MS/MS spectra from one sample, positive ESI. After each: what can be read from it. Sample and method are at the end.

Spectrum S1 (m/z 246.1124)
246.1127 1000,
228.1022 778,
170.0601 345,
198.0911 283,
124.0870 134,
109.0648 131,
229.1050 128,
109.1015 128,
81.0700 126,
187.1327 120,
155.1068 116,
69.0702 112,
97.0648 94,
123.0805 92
The ion is C14H16NO3+. Estimated probability 1.00. It comes off at 1.3 min.
Peak formulas, by exact mass: 69.0702 = C5H9+; 81.0700 = C6H9+; 97.0648 = C6H9O+; 109.0648 = C7H9O+; 109.1015 = C8H13+; 123.0805 = C8H11O+; 170.0601 = C11H8NO+ (C3H8O2 lost); 198.0911 = C13H12NO+ (CH4O2 lost); 228.1022 = C14H14NO2+ (H2O lost); 246.1127 = C14H16NO3+ (precursor)

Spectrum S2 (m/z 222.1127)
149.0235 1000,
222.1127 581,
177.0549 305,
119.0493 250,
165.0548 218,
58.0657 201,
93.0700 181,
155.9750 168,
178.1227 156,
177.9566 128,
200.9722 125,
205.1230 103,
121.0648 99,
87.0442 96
The ion is C12H16NO3+. Estimated probability 1.00. It comes off at 1.4 min.
Candidates for C12H16NO3 [M]+, with the chance of each: C[N+](C)(C)CC(=O)c1ccc(C(=O)O)cc1 (in silico) 10%; [2-(1,3-benzodioxol-5-yl)-2-oxoethyl]-trimethylazanium, C[N+](C)(C)CC(=O)c1ccc2c(c1)OCO2 3%; none of these 87%
Peak formulas, by exact mass: 58.0657 = C3H8N+; 87.0442 = C4H7O2+; 93.0700 = C7H9+; 119.0493 = C8H7O+; 121.0648 = C8H9O+; 149.0235 = C8H5O3+ (C4H11N lost); 165.0548 = C9H9O3+ (C3H7N lost); 177.0549 = C10H9O3+ (C2H7N lost); 178.1227 = C11H16NO+ (CO2 lost); 222.1127 = C12H16NO3+ (precursor)

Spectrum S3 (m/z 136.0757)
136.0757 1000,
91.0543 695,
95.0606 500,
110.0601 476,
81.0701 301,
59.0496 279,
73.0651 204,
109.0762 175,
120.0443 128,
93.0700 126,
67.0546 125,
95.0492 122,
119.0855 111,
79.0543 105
The ion is C8H10NO+. Estimated probability 0.98. It comes off at 1.4 min.
Peak formulas, by exact mass: 59.0496 = C3H7O+ (C5H3N lost); 67.0546 = C5H7+ (C3H3NO lost); 79.0543 = C6H7+ (C2H3NO lost); 81.0701 = C6H9+ (C2HNO lost); 91.0543 = C7H7+ (CH3NO lost); 93.0700 = C7H9+ (HNCO lost); 95.0492 = C6H7O+ (C2H3N lost); 110.0601 = C6H8NO+ (C2H2 lost); 120.0443 = C7H6NO+ (CH4 lost); 136.0757 = C8H10NO+ (precursor)

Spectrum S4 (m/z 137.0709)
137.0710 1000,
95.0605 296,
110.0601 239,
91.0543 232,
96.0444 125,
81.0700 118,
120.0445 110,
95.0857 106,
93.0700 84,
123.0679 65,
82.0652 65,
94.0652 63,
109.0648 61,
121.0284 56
The ion is C7H9N2O+. Estimated probability 1.00. It comes off at 1.7 min.
Peak formulas, by exact mass: 81.0700 = C6H9+ (CN2O lost); 82.0652 = C5H8N+ (C2HNO lost); 94.0652 = C6H8N+ (HNCO lost); 95.0605 = C5H7N2+ (C2H2O lost); 96.0444 = C5H6NO+ (C2H3N lost); 110.0601 = C6H8NO+ (HCN lost); 120.0445 = C7H6NO+ (NH3 lost); 137.0710 = C7H9N2O+ (precursor)

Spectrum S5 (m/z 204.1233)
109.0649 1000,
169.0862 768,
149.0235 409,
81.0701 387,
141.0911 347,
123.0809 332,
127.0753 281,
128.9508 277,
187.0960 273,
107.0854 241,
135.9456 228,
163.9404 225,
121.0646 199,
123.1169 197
The ion is C9H18NO4+. Estimated probability 1.00. It comes off at 1.8 min.
Peak formulas, by exact mass: 81.0701 = C6H9+; 107.0854 = C8H11+ (CH7NO4 lost); 109.0649 = C7H9O+ (C2H9NO3 lost); 121.0646 = C8H9O+ (CH9NO3 lost); 123.0809 = C8H11O+ (CH7NO3 lost); 127.0753 = C7H11O2+ (C2H7NO2 lost); 141.0911 = C8H13O2+ (CH5NO2 lost); 169.0862 = C9H13O3+ (H2O + NH3 lost); 187.0960 = C9H15O4+ (NH3 lost)

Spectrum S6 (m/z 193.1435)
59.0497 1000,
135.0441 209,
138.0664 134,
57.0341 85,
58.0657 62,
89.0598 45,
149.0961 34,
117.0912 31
C9H21O4+; most likely C9H20O4 as [M+H]+. No structure assigned. Class: Organooxygen compounds. Estimated probability 0.95. It comes off at 2.0 min.
Candidates for C9H20O4 [M+H]+, with the chance of each: 2-[2-(2-hydroxypropoxy)propoxy]propan-1-ol, CC(O)COC(C)COC(C)CO 34%; 3-[3-(3-hydroxypropoxy)propoxy]propan-1-ol, OCCCOCCCOCCCO 28%; 1-[2-(2-hydroxypropoxy)propoxy]propan-2-ol, CC(O)COCC(C)OCC(C)O 5%; none of these 33%
Peak formulas, by exact mass: 57.0341 = C3H5O+; 59.0497 = C3H7O+; 89.0598 = C4H9O2+

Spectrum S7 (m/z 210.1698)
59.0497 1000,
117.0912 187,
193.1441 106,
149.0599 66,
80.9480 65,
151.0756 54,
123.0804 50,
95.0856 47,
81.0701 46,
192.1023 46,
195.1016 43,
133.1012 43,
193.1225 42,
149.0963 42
The ion is C9H24NO4+. This ion alone may not settle the call. Estimated probability 0.91. It comes off at 2.0 min.
Peak formulas, by exact mass: 59.0497 = C3H7O+; 81.0701 = C6H9+; 95.0856 = C7H11+; 117.0912 = C6H13O2+ (C3H11NO2 lost); 193.1441 = C9H21O4+ (NH3 lost)

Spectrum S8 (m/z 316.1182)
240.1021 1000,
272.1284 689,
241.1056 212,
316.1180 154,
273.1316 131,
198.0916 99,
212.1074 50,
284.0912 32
Best ion formula, uncertain: C17H18NO5+. Estimated probability 0.52. It comes off at 2.1 min.
Peak formulas, by exact mass: 198.0916 = C13H12NO+; 212.1074 = C14H14NO+; 240.1021 = C15H14NO2+ (C2H4O3 lost); 272.1284 = C16H18NO3+ (CO2 lost); 316.1180 = C17H18NO5+ (precursor)

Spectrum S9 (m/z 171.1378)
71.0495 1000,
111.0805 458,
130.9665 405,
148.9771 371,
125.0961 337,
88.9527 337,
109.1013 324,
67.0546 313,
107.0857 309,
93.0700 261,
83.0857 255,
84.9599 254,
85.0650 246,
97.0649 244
C10H19O2+; most likely C10H18O2 as [M+H]+. No structure assigned. Estimated probability 0.94. It comes off at 2.2 min.
Peak formulas, by exact mass: 67.0546 = C5H7+; 71.0495 = C4H7O+; 83.0857 = C6H11+ (C4H8O2 lost); 85.0650 = C5H9O+ (C5H10O lost); 93.0700 = C7H9+ (C3H10O2 lost); 97.0649 = C6H9O+ (C4H10O lost); 107.0857 = C8H11+ (C2H8O2 lost); 109.1013 = C8H13+ (C2H6O2 lost); 111.0805 = C7H11O+ (C3H8O lost); 125.0961 = C8H13O+ (C2H6O lost)

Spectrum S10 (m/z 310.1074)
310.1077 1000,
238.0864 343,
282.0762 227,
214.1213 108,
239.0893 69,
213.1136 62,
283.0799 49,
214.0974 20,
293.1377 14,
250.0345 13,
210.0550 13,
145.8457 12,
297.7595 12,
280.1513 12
No confident match or formula. It comes off at 2.3 min.

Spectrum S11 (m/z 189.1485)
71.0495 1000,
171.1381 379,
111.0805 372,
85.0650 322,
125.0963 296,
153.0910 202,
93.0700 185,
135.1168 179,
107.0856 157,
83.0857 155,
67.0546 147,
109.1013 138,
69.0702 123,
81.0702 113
C10H21O3+; most likely C10H20O3 as [M+H]+. No structure assigned. Estimated probability 0.96. It comes off at 2.3 min.
Peak formulas, by exact mass: 67.0546 = C5H7+; 69.0702 = C5H9+; 71.0495 = C4H7O+; 81.0702 = C6H9+; 83.0857 = C6H11+; 85.0650 = C5H9O+; 93.0700 = C7H9+ (C3H12O3 lost); 107.0856 = C8H11+ (C2H10O3 lost); 109.1013 = C8H13+ (C2H8O3 lost); 111.0805 = C7H11O+ (C3H10O2 lost); 125.0963 = C8H13O+ (C2H8O2 lost); 135.1168 = C10H15+ (3 H2O lost); 171.1381 = C10H19O2+ (H2O lost)

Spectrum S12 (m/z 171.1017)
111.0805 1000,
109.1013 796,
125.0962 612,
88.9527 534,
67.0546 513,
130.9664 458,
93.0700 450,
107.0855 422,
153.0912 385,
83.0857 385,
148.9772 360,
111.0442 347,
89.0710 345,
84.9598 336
The ion is C9H15O3+. Estimated probability 1.00. It comes off at 2.4 min.
Peak formulas, by exact mass: 67.0546 = C5H7+; 83.0857 = C6H11+ (C3H4O3 lost); 93.0700 = C7H9+ (C2H6O3 lost); 107.0855 = C8H11+ (CH2O2 + H2O lost); 109.1013 = C8H13+ (CH2O3 lost); 111.0442 = C6H7O2+ (C3H8O lost); 111.0805 = C7H11O+ (C2H4O2 lost); 125.0962 = C8H13O+ (CH2O2 lost); 153.0912 = C9H13O2+ (H2O lost)

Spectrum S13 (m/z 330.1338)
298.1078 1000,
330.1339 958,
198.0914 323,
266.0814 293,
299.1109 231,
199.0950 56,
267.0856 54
C18H20NO5+; most likely C18H19NO5 as [M+H]+. No structure assigned. Estimated probability 0.91. It comes off at 2.5 min.
Peak formulas, by exact mass: 198.0914 = C13H12NO+; 266.0814 = C16H12NO3+ (C2H8O2 lost); 298.1078 = C17H16NO4+ (CH4O lost); 330.1339 = C18H20NO5+ (precursor)

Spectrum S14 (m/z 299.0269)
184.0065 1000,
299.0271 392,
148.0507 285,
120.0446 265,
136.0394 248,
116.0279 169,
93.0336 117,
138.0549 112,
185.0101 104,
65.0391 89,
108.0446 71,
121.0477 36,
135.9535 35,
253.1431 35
C10H11N4O3S2+; most likely C10H10N4O3S2 as [M+H]+. No structure assigned. Class: Benzene and substituted derivatives. Estimated probability 0.98. It comes off at 2.6 min.
Candidates for C10H10N4O3S2 [M+H]+, with the chance of each: Cc1nnc(NS(=O)(=O)c2ccc(NC=O)cc2)s1 (in silico) 22%; none of these 78%
Peak formulas, by exact mass: 65.0391 = C5H5+; 93.0336 = C6H5O+; 108.0446 = C6H6NO+; 116.0279 = C3H6N3S+; 120.0446 = C7H6NO+; 136.0394 = C7H6NO2+; 138.0549 = C7H8NO2+; 148.0507 = C7H6N3O+; 184.0065 = C7H6NO3S+; 299.0271 = C10H11N4O3S2+ (precursor)

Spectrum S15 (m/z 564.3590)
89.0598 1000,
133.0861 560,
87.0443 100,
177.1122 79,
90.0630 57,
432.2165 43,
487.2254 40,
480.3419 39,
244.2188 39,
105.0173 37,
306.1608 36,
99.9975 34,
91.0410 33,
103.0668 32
Best structure, with high confidence: dodecaethylene glycol, OCCOCCOCCOCCOCCOCCOCCOCCOCCOCCOCCOCCO (C24H50O13, [M+NH4]+). Estimated probability 0.94. It comes off at 2.6 min.
Candidates for C24H50O13 [M+NH4]+, with the chance of each: dodecaethylene glycol, OCCOCCOCCOCCOCCOCCOCCOCCOCCOCCOCCOCCO 94%; none of these 6%
Peak formulas, by exact mass: 87.0443 = C4H7O2+; 89.0598 = C4H9O2+ (*CCOCCO); 133.0861 = C6H13O3+ (*CCOCCOCCO); 177.1122 = C8H17O4+ (*CCOCCOCCOCCO)

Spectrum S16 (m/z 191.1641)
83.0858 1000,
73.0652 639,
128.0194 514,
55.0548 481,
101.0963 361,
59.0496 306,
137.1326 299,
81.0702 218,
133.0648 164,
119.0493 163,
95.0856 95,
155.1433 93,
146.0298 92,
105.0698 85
C10H23O3+; most likely C10H22O3 as [M+H]+. No structure assigned. Estimated probability 0.94. It comes off at 2.6 min.
Peak formulas, by exact mass: 55.0548 = C4H7+; 59.0496 = C3H7O+; 73.0652 = C4H9O+; 81.0702 = C6H9+; 83.0858 = C6H11+; 95.0856 = C7H11+ (C3H12O3 lost); 101.0963 = C6H13O+ (C4H10O2 lost); 137.1326 = C10H17+ (3 H2O lost); 155.1433 = C10H19O+ (2 H2O lost)

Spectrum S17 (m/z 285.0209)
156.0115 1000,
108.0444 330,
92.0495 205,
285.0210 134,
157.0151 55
Sulfachloropyridazine, C10H9ClN4O2S, [M+H]+, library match (level 2). SMILES Nc1ccc(S(=O)(=O)Nc2ccc(Cl)nn2)cc1 Ambiguous: Sulfaclozine (Nc1ccc(S(=O)(=O)Nc2cncc(Cl)n2)cc1) fits too. Compound class: Benzene and substituted derivatives. It comes off at 2.6 min.
Peak formulas, by exact mass: 92.0495 = C6H6N+; 108.0444 = C6H6NO+; 156.0115 = C6H6NO2S+; 285.0210 = C10H10ClN4O2S+ (precursor)

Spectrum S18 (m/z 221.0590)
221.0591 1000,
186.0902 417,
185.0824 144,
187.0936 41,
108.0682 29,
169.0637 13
C10H10ClN4+; most likely C10H9ClN4 as [M+H]+. No structure assigned. Estimated probability 0.98. It comes off at 2.6 min.
Candidates for C10H9ClN4 [M+H]+, with the chance of each: 4-N-(6-chloropyridazin-3-yl)benzene-1,4-diamine, Nc1ccc(Nc2ccc(Cl)nn2)cc1 29%; 4-N-(5-chloropyrimidin-2-yl)benzene-1,4-diamine, Nc1ccc(Nc2ncc(Cl)cn2)cc1 4%; Nc1ccc(Nc2nccc(Cl)n2)cc1 (in silico) 3%; none of these 64%
Peak formulas, by exact mass: 185.0824 = C10H9N4+ (HCl lost); 186.0902 = C10H10N4+•; 221.0591 = C10H10ClN4+ (precursor)

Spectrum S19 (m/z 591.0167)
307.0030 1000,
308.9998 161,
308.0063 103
The ion is C20H18Cl2N8NaO4S2+. Class: Benzene and substituted derivatives. Estimated probability 0.97. It comes off at 2.7 min.

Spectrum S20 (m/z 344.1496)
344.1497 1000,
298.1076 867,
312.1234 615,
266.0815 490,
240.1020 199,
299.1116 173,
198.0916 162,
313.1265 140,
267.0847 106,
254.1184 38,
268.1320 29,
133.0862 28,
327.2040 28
C19H22NO5+; most likely C19H21NO5 as [M+H]+. No structure assigned. Estimated probability 0.92. It comes off at 2.7 min.
Peak formulas, by exact mass: 198.0916 = C13H12NO+; 240.1020 = C15H14NO2+; 254.1184 = C16H16NO2+ (C3H6O3 lost); 266.0815 = C16H12NO3+ (C3H10O2 lost); 298.1076 = C17H16NO4+ (C2H6O lost); 312.1234 = C18H18NO4+ (CH4O lost); 344.1497 = C19H22NO5+ (precursor)

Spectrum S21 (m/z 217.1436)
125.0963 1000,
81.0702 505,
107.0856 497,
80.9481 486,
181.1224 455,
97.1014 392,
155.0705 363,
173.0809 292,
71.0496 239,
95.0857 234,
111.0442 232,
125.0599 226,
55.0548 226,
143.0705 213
C11H21O4+; most likely C11H20O4 as [M+H]+. No structure assigned. Class: Oxolanes. Estimated probability 0.90. It comes off at 2.8 min.
Candidates for C11H20O4 [M+H]+, with the chance of each: CCC(O)CC1CCC(C(C)C(=O)O)O1 21%; CC(O)C(C)C1CCC(C(C)C(=O)O)O1 (in silico) 9%; 4,6-dihydroxy-3,5,7,8-tetramethyloxocan-2-one, CC1OC(=O)C(C)C(O)C(C)C(O)C1C 5%; 4-hydroxy-7-[(2R)-2-hydroxybutyl]-3-methyloxepan-2-one, CCC(O)CC1CCC(O)C(C)C(=O)O1 3%; none of these 62%
Peak formulas, by exact mass: 55.0548 = C4H7+; 71.0496 = C4H7O+; 81.0702 = C6H9+; 95.0857 = C7H11+; 97.1014 = C7H13+; 107.0856 = C8H11+; 111.0442 = C6H7O2+; 125.0963 = C8H13O+ (C3H8O3 lost); 143.0705 = C7H11O3+ (C4H10O lost); 155.0705 = C8H11O3+ (C3H10O lost); 173.0809 = C8H13O4+ (C3H8 lost); 181.1224 = C11H17O2+ (2 H2O lost)

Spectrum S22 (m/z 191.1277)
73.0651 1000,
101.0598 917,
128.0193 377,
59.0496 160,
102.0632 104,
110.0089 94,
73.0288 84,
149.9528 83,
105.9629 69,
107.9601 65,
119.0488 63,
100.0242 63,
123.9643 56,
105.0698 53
C9H19O4+; most likely C9H18O4 as [M+H]+. No structure assigned. Estimated probability 0.93. It comes off at 2.9 min.
Candidates for C9H18O4 [M+H]+, with the chance of each: 1-(1-methoxypropan-2-yloxy)propan-2-yl acetate, COCC(C)OCC(C)OC(C)=O 35%; none of these 65%
Peak formulas, by exact mass: 59.0496 = C3H7O+; 73.0288 = C3H5O2+; 73.0651 = C4H9O+; 101.0598 = C5H9O2+ (C4H10O2 lost); 105.0698 = C8H9+ (CH10O4 lost)

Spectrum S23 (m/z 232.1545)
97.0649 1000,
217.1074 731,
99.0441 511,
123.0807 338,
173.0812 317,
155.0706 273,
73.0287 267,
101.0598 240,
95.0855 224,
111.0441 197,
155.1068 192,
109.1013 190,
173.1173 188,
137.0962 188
C11H22NO4+; most likely C11H18O4 as [M+NH4]+. No structure assigned. Estimated probability 0.95. It comes off at 3.0 min.
Peak formulas, by exact mass: 73.0287 = C3H5O2+; 95.0855 = C7H11+; 97.0649 = C6H9O+; 99.0441 = C5H7O2+; 101.0598 = C5H9O2+; 109.1013 = C8H13+; 111.0441 = C6H7O2+; 123.0807 = C8H11O+; 137.0962 = C9H13O+ (C2H9NO3 lost); 155.0706 = C8H11O3+ (C3H11NO lost); 155.1068 = C9H15O2+ (C2H7NO2 lost); 173.0812 = C8H13O4+ (C3H9N lost); 173.1173 = C9H17O3+ (C2H5NO lost)

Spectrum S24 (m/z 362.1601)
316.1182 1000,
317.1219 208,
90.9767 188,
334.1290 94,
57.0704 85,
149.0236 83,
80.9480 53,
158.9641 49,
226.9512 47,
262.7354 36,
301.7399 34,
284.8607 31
C19H24NO6+; most likely C19H23NO6 as [M+H]+. No structure assigned. Estimated probability 0.91. It comes off at 3.0 min.
Peak formulas, by exact mass: 57.0704 = C4H9+; 149.0236 = C8H5O3+; 316.1182 = C17H18NO5+ (C2H6O lost); 334.1290 = C17H20NO6+ (C2H4 lost)

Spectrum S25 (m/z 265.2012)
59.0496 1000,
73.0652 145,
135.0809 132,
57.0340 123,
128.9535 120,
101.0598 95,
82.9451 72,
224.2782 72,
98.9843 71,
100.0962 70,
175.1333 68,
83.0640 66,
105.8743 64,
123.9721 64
C13H29O5+; most likely C13H28O5 as [M+H]+. No structure assigned. Class: Organooxygen compounds. Estimated probability 0.93. It comes off at 3.0 min.
Candidates for C13H28O5 [M+H]+, with the chance of each: COCC(C)OCC(C)OCC(C)OCC(C)O 9%; 2-[2-[2-(2-methoxypropoxy)propoxy]propoxy]propan-1-ol, COC(C)COC(C)COC(C)COC(C)CO 8%; none of these 83%
Peak formulas, by exact mass: 57.0340 = C3H5O+; 59.0496 = C3H7O+; 73.0652 = C4H9O+; 101.0598 = C5H9O2+; 135.0809 = C9H11O+; 175.1333 = C9H19O3+ (C4H10O2 lost)

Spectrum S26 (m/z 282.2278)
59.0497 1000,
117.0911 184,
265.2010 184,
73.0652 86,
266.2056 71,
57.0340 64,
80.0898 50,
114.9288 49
C13H32NO5+; most likely C13H28O5 as [M+NH4]+. No structure assigned. Class: Organooxygen compounds. Estimated probability 0.98. It comes off at 3.0 min.
Candidates for C13H28O5 [M+NH4]+, with the chance of each: 3-[3-[3-(3-methoxypropoxy)propoxy]propoxy]propan-1-ol, COCCCOCCCOCCCOCCCO 10%; COCC(C)OCC(C)OCC(C)OCC(C)O 6%; none of these 84%
Peak formulas, by exact mass: 57.0340 = C3H5O+; 59.0497 = C3H7O+; 73.0652 = C4H9O+; 117.0911 = C6H13O2+; 265.2010 = C13H29O5+ (NH3 lost)

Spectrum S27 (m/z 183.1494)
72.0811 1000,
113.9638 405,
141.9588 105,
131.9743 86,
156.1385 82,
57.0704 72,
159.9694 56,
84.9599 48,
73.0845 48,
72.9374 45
C10H19N2O+; most likely C10H18N2O as [M+H]+. No structure assigned. Estimated probability 0.96. It comes off at 3.0 min.
Peak formulas, by exact mass: 57.0704 = C4H9+; 72.0811 = C4H10N+; 156.1385 = C9H18NO+ (HCN lost)

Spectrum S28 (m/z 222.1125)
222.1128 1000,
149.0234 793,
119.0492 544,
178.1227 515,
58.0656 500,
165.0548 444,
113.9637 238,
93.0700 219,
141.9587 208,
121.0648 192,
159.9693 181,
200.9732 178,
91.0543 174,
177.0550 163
The ion is C12H16NO3+. Estimated probability 1.00. It comes off at 3.1 min.
Candidates for C12H16NO3 [M]+, with the chance of each: C[N+](C)(C)CC(=O)c1ccc(C(=O)O)cc1 (in silico) 10%; [2-(1,3-benzodioxol-5-yl)-2-oxoethyl]-trimethylazanium, C[N+](C)(C)CC(=O)c1ccc2c(c1)OCO2 3%; none of these 87%
Peak formulas, by exact mass: 58.0656 = C3H8N+; 91.0543 = C7H7+; 93.0700 = C7H9+; 119.0492 = C8H7O+; 121.0648 = C8H9O+; 149.0234 = C8H5O3+ (C4H11N lost); 165.0548 = C9H9O3+ (C3H7N lost); 177.0550 = C10H9O3+ (C2H7N lost); 178.1227 = C11H16NO+ (CO2 lost); 222.1128 = C12H16NO3+ (precursor)

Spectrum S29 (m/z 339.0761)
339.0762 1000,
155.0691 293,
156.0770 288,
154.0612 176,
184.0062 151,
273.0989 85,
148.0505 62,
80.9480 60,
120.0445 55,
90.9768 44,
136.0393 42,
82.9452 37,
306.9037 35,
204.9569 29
C13H15N4O5S+; most likely C13H14N4O5S as [M+H]+. No structure assigned. Class: Benzene and substituted derivatives. Estimated probability 0.97. It comes off at 3.1 min.
Candidates for C13H14N4O5S [M+H]+, with the chance of each: COc1cc(NS(=O)(=O)c2ccc(NC=O)cc2)nc(OC)n1 48%; COc1cc(OC)nc(NS(=O)(=O)c2ccc(NC=O)cc2)n1 (in silico) 7%; none of these 45%
Peak formulas, by exact mass: 120.0445 = C7H6NO+; 136.0393 = C7H6NO2+; 148.0505 = C7H6N3O+; 154.0612 = C6H8N3O2+; 155.0691 = C6H9N3O2+•; 156.0770 = C6H10N3O2+; 184.0062 = C7H6NO3S+; 273.0989 = C13H13N4O3+ (H2O2S lost); 339.0762 = C13H15N4O5S+ (precursor)

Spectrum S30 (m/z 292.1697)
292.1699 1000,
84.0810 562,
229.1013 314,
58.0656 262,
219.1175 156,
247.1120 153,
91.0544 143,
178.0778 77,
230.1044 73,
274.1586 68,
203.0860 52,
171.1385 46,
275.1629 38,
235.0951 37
C20H22NO+; most likely C20H21NO as [M+H]+. No structure assigned. Estimated probability 0.88. It comes off at 3.1 min.
Candidates for C20H21NO [M+H]+, with the chance of each: CN(C)CCC=C1c2ccccc2C2OC2c2ccccc21 24%; CN(C)CCC=C1c2ccccc2CC(=O)c2ccccc21 (in silico) 14%; none of these 62%
Peak formulas, by exact mass: 58.0656 = C3H8N+; 84.0810 = C5H10N+; 91.0544 = C7H7+; 178.0778 = C14H10+•; 203.0860 = C16H11+ (C4H11NO lost); 219.1175 = C17H15+ (C3H7NO lost); 229.1013 = C18H13+ (C2H9NO lost); 247.1120 = C18H15O+ (C2H7N lost); 274.1586 = C20H20N+ (H2O lost); 292.1699 = C20H22NO+ (precursor)

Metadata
Instrument: Q Exactive
Study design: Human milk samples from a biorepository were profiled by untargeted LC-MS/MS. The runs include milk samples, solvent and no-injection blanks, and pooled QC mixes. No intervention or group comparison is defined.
Sample metadata: run type: pooled QC; method: pooled QC mix
Keywords: Human milk, Breastmilk
